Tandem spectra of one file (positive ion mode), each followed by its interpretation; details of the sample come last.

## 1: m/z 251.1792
167.086: 232 = C13H11+ loss of C6H12, 180.093: 29, 181.101: 75 = C14H13+ loss of C5H10, 193.101: 32 = C15H13+ loss of C4H10, 195.117: 33 = C15H15+ loss of C4H8, 208.125: 89 = C16H16+•, 209.133: 798 = C16H17+ loss of C3H6, 210.136: 71, 251.180: 999 = C19H23+ (precursor)
Annotation: The ion is C19H23+. RT = 269 s

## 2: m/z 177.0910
58.066: 28, 88.022: 72, 93.070: 33 = C7H9+ loss of C4H4O2, 97.058: 26, 107.050: 31 = C7H7O+ loss of C4H6O, 119.049: 140 = C8H7O+ loss of C3H6O, 121.065: 111 = C8H9O+ loss of C3H4O, 131.086: 28 = C10H11+ loss of CH2O2, 135.044: 47 = C8H7O2+ loss of C3H6, 145.029: 32, 149.096: 276 = C10H13O+ loss of CO, 154.090: 29, 159.080: 69 = C11H11O+ loss of H2O, 177.091: 999 = C11H13O2+ (precursor)
Annotation: The ion is C11H13O2+. RT = 390 s

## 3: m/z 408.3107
107.086: 63 = C8H11+, 145.101: 387 = C11H13+, 147.117: 79 = C11H15+, 149.133: 143 = C11H17+, 199.148: 89 = C15H19+, 201.164: 68 = C15H21+, 213.164: 66 = C16H21+, 215.180: 122 = C16H23+, 245.153: 59, 309.257: 999 = C23H33+ loss of CH9NO4, 310.261: 123, 319.242: 64, 337.253: 264 = C24H33O+ loss of H9NO3, 355.263: 797 = C24H35O2+ loss of 2 H2O + NH3, 356.266: 102, 373.274: 738 = C24H37O3+ loss of H2O + NH3, 374.278: 94, 391.285: 146 = C24H39O4+ loss of NH3
Annotation: C24H38O4, [M+NH4]+: 12-Ketolithocholic acid or an isomer (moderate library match). CC(CCC(=O)O)C1CCC2C3CCC4CC(O)CCC4(C)C3CC(=O)C12C. RT = 326 s

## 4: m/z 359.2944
67.055: 210 = C5H7+, 81.070: 717 = C6H9+, 83.086: 190 = C6H11+, 93.070: 345 = C7H9+, 95.086: 965 = C7H11+, 107.086: 519 = C8H11+, 109.101: 513 = C8H13+, 121.101: 778 = C9H13+, 123.117: 227 = C9H15+, 133.101: 235 = C10H13+, 135.117: 982 = C10H15+, 147.117: 217 = C11H15+, 149.133: 708 = C11H17+, 163.148: 365 = C12H19+, 177.163: 233 = C13H21+, 195.138: 381 = C12H19O2+, 249.185: 204 = C16H25O2+, 359.295: 999 = C24H39O2+ (precursor)
Annotation: Putatively Lithocholic acid (C24H40O3, [M+H-H2O]+): CC(CCC(=O)O)C1CCC2C3CCC4CC(O)CCC4(C)C3CCC12C. RT = 396 s

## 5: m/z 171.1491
55.055: 46 = C4H7+, 72.045: 606 = C3H6NO+ loss of C6H13N, 83.086: 186 = C6H11+ loss of C3H8N2O, 88.953: 216, 89.071: 999 = C3H9N2O+ loss of C6H10, 89.940: 38, 107.951: 106, 125.961: 47, 129.071: 44, 130.967: 212, 143.086: 119, 148.977: 460, 156.094: 82, 171.149: 934 = C9H19N2O+ (precursor)
Annotation: The ion is C9H19N2O+. RT = 334 s.
Chance of each structure for C9H18N2O [M+H]+: 3-Cyclohexyl-1,1-dimethylurea, CN(C)C(=O)NC1CCCCC1 37%; none of these 63%

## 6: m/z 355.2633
81.070: 54 = C6H9+, 107.086: 55 = C8H11+, 121.101: 42 = C9H13+, 131.086: 40, 133.102: 52 = C10H13+, 145.101: 506 = C11H13+, 147.117: 101 = C11H15+, 149.132: 230 = C11H17+, 159.117: 44 = C12H15+, 199.148: 47 = C15H19+, 201.163: 36, 213.164: 46 = C16H21+, 215.180: 45 = C16H23+, 227.144: 44 = C16H19O+, 309.258: 999 = C23H33+ loss of CH2O2, 310.262: 109, 337.254: 124 = C24H33O+ loss of H2O, 355.263: 653 = C24H35O2+ (precursor)
Annotation: The ion is C24H35O2+. RT = 383 s

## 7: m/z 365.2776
50.002: 34 = C3N+, 62.008: 36, 95.086: 37 = C7H11+, 116.098: 46, 123.840: 44, 126.053: 660 = C4H9NNaO2+, 131.086: 47 = C10H11+, 175.150: 38, 178.119: 39, 240.232: 397 = C15H30NO+, 262.213: 448 = C15H29NNaO+, 307.272: 768 = C17H36N2NaO+ loss of C2H2O2, 365.278: 999 = C19H38N2NaO3+ (precursor)
Annotation: Lauramidopropyl betaine, CCCCCCCCCCCC(=O)NCCC[N+](C)(C)CC(=O)[O-] or a close isomer (C19H38N2O3, [M+Na]+). Likely class: Carboxylic acids and derivatives. RT = 295 s.
Chance of each structure for C19H38N2O3 [M+Na]+: Lauramidopropyl betaine, CCCCCCCCCCCC(=O)NCCC[N+](C)(C)CC(=O)[O-] 93%; none of these 7%

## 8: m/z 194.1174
58.066: 176 = C3H8N+, 71.952: 190, 81.070: 148 = C6H9+, 93.070: 84 = C7H9+, 95.086: 46 = C7H11+ loss of C4H5NO2, 105.070: 20, 107.086: 40 = C8H11+ loss of C3H5NO2, 111.968: 56, 112.978: 63, 130.989: 97, 133.101: 86 = C10H13+ loss of CH3NO2, 135.044: 612 = C8H7O2+ loss of C3H9N, 135.117: 221 = C10H15+ loss of CHNO2, 136.047: 36, 147.117: 47, 159.117: 43, 177.127: 71, 194.118: 999 = C11H16NO2+ (precursor)
Annotation: The ion is C11H16NO2+. RT = 343 s.
Chance of each structure for C11H16NO2 [M]+: (4-carboxyphenyl)methyl-trimethylazanium, C[N+](C)(C)Cc1ccc(C(=O)O)cc1 30%; none of these 70%

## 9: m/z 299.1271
105.070: 36 = C8H9+, 107.049: 764 = C7H7O+ from *Cc1cccc(O)c1, 121.065: 42 = C8H9O+, 133.065: 999 = C9H9O+, 134.068: 48, 145.065: 77 = C10H9O+, 149.060: 81 = C9H9O2+, 159.081: 46 = C11H11O+, 235.112: 56 = C17H15O+ loss of CH2O2 + H2O, 245.096: 75 = C18H13O+ loss of 3 H2O, 263.107: 194 = C18H15O2+ loss of 2 H2O, 281.117: 132 = C18H17O3+ loss of H2O, 299.127: 60 = C18H19O4+ (precursor)
Annotation: [M+H]+, C18H18O4, Oc1cccc(CC2C(=O)OCC2Cc2cccc(O)c2)c1, Enterolactone [level 2]. RT = 256 s

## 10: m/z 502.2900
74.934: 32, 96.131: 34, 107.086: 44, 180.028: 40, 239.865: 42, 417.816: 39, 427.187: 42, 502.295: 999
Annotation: Unassigned. RT = 283 s

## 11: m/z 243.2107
69.944: 58, 81.070: 84 = C6H9+, 95.086: 270 = C7H11+, 107.086: 109 = C8H11+, 109.101: 74 = C8H13+, 133.101: 140 = C10H13+, 135.118: 85 = C10H15+, 147.117: 104 = C11H15+ loss of C7H12, 161.133: 91 = C12H17+ loss of C6H10, 173.133: 129 = C13H17+ loss of C5H10, 187.147: 64 = C14H19+ loss of C4H8, 197.133: 111, 225.164: 119, 243.211: 999 = C18H27+ (precursor)
Annotation: The ion is C18H27+. RT = 324 s

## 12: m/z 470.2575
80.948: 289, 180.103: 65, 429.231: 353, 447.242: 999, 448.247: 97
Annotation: Not annotated. RT = 317 s

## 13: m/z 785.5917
81.070: 44 = C6H9+, 95.086: 48 = C7H11+, 135.117: 59 = C10H15+, 147.117: 44 = C11H15+, 149.133: 52 = C11H17+, 161.133: 52 = C12H17+, 175.148: 49 = C13H19+, 189.164: 38, 195.138: 55 = C12H19O2+, 215.180: 75 = C16H23+, 221.154: 56 = C14H21O2+, 229.195: 37, 243.211: 45 = C18H27+, 247.169: 43 = C16H23O2+, 321.257: 52 = C24H33+, 339.269: 128 = C24H35O+, 357.279: 999 = C24H37O2+, 358.282: 119
Annotation: The ion is C48H81O8+. RT = 346 s.
Chance of each structure for C24H40O4 [2M+H]+: Deoxycholic acid, CC(CCC(=O)O)C1CCC2C3CCC4CC(O)CCC4(C)C3CC(O)C12C 30%; ChenoDeoxyCholic acid, CC(CCC(=O)O)C1CCC2C3C(O)CC4CC(O)CCC4(C)C3CCC12C 13%; Hyodeoxycholic acid, CC(CCC(=O)O)C1CCC2C3CC(O)C4CC(O)CCC4(C)C3CCC12C 5%; CC(CCC(=O)O)C1CCC2C3CCC4CC(O)CCC4(C)C3C(O)CC12C 4%; 1beta,3alpha-Dihydroxy-5beta-cholan-24-oic Acid, CC(CCC(=O)O)C1CCC2C3CCC4CC(O)CC(O)C4(C)C3CCC12C 3%; none of these 45%

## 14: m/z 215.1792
67.055: 29 = C5H7+, 81.070: 70 = C6H9+, 91.054: 19 = C7H7+, 93.070: 44 = C7H9+, 95.086: 68 = C7H11+, 105.070: 103 = C8H9+, 107.086: 94 = C8H11+, 119.086: 97 = C9H11+ loss of C7H12, 121.101: 93 = C9H13+ loss of C7H10, 131.086: 43 = C10H11+ loss of C6H12, 133.101: 138 = C10H13+ loss of C6H10, 135.117: 37 = C10H15+ loss of C6H8, 145.101: 103 = C11H13+ loss of C5H10, 147.117: 15 = C11H15+ loss of C5H8, 159.117: 144 = C12H15+ loss of C4H8, 173.133: 58 = C13H17+ loss of C3H6, 187.149: 39 = C14H19+ loss of C2H4, 215.180: 999 = C16H23+ (precursor)
Annotation: The ion is C16H23+. May be an in-source fragment. RT = 305 s

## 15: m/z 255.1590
57.070: 97 = C4H9+, 95.086: 67 = C7H11+, 107.086: 31, 109.101: 182 = C8H13+, 111.081: 32, 125.096: 46 = C8H13O+, 135.081: 31, 137.096: 89 = C9H13O+, 139.075: 140 = C8H11O2+, 149.133: 120 = C11H17+, 151.148: 133 = C11H19+, 167.143: 94 = C11H19O+ loss of C3H4O3, 191.143: 40 = C13H19O+ loss of CH2O2 + H2O, 193.159: 49 = C13H21O+ loss of CH2O3, 195.138: 999 = C12H19O2+ loss of C2H4O2, 196.141: 75, 255.158: 72 = C14H23O4+ (precursor)
Annotation: The ion is C14H23O4+. RT = 287 s

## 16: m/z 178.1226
58.066: 116 = C3H8N+, 59.890: 50, 86.934: 55, 88.022: 308, 91.055: 78 = C7H7+ loss of C4H9NO, 112.967: 70, 119.049: 614 = C8H7O+ loss of C3H9N, 149.079: 55, 155.975: 254, 178.122: 999 = C11H16NO+ (precursor)
Annotation: The ion is C11H16NO+. RT = 440 s.
Chance of each structure for C11H16NO [M]+: trimethyl(phenacyl)azanium, C[N+](C)(C)CC(=O)c1ccccc1 23%; (3-formylphenyl)methyl-trimethylazanium, C[N+](C)(C)Cc1cccc(C=O)c1 18%; (2-formylphenyl)methyl-trimethylazanium, C[N+](C)(C)Cc1ccccc1C=O 17%; (4-formylphenyl)methyl-trimethylazanium, C[N+](C)(C)Cc1ccc(C=O)cc1 4%; none of these 38%

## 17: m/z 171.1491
55.055: 71 = C4H7+, 72.045: 521 = C3H6NO+ loss of C6H13N, 72.937: 42, 83.086: 144 = C6H11+ loss of C3H8N2O, 88.953: 230, 89.071: 771 = C3H9N2O+ loss of C6H10, 89.940: 140, 93.058: 27, 106.963: 28, 107.950: 88, 125.961: 75, 129.070: 27, 130.966: 198, 143.086: 91, 148.977: 384, 156.093: 32, 171.149: 999 = C9H19N2O+ (precursor)
Annotation: The ion is C9H19N2O+. RT = 365 s.
Chance of each structure for C9H18N2O [M+H]+: 3-Cyclohexyl-1,1-dimethylurea, CN(C)C(=O)NC1CCCCC1 37%; none of these 63%

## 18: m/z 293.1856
83.086: 44 = C6H11+, 108.081: 331 = C7H10N+, 126.091: 69 = C7H12NO+, 150.092: 139 = C9H12NO+, 168.102: 999 = C9H14NO2+, 169.106: 44, 275.176: 47 = C16H23N2O2+ loss of H2O, 293.186: 50 = C16H25N2O3+ (precursor)
Annotation: The ion is C16H25N2O3+. RT = 292 s

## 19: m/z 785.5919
81.070: 262 = C6H9+, 95.085: 58 = C7H11+, 107.086: 48 = C8H11+, 133.101: 49 = C10H13+, 135.117: 126 = C10H15+, 147.117: 64 = C11H15+, 149.132: 55 = C11H17+, 161.133: 217 = C12H17+, 175.148: 76 = C13H19+, 181.122: 45 = C11H17O2+, 189.164: 56 = C14H21+, 215.180: 52 = C16H23+, 221.154: 107 = C14H21O2+, 247.169: 45 = C16H23O2+, 275.201: 68 = C18H27O2+, 339.268: 64 = C24H35O+, 357.279: 999 = C24H37O2+, 358.283: 118
Annotation: The ion is C48H81O8+. RT = 307 s.
Chance of each structure for C24H40O4 [2M+H]+: Hyodeoxycholic acid, CC(CCC(=O)O)C1CCC2C3CC(O)C4CC(O)CCC4(C)C3CCC12C 30%; ChenoDeoxyCholic acid, CC(CCC(=O)O)C1CCC2C3C(O)CC4CC(O)CCC4(C)C3CCC12C 12%; CC(CCC(=O)O)C1CCC2C3CCC4CC(O)CCC4(C)C3C(O)CC12C 4%; none of these 54%

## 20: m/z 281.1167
105.070: 33, 107.049: 58 = C7H7O+, 133.065: 999 = C9H9O+, 134.068: 38, 149.060: 94 = C9H9O2+, 245.096: 64 = C18H13O+ loss of 2 H2O, 263.107: 156 = C18H15O2+ loss of H2O, 281.117: 201 = C18H17O3+ (precursor)
Annotation: The ion is C18H17O3+. RT = 256 s.
Chance of each structure for C18H18O4 [M+H-H2O]+: Enterolactone, O=C1OCC(Cc2cccc(O)c2)C1Cc1cccc(O)c1 30%; none of these 70%

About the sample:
Species: Rattus norvegicus
MS platform: Q Exactive
Preparation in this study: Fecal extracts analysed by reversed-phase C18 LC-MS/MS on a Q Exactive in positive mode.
This injection: setting: normal light-dark cycle; treatment: prebiotic diet; material: feces
Title: ONR Primary - Rat - fecal
Tags: ONR, Stool, metabolomics, sleep, GNPS
Repository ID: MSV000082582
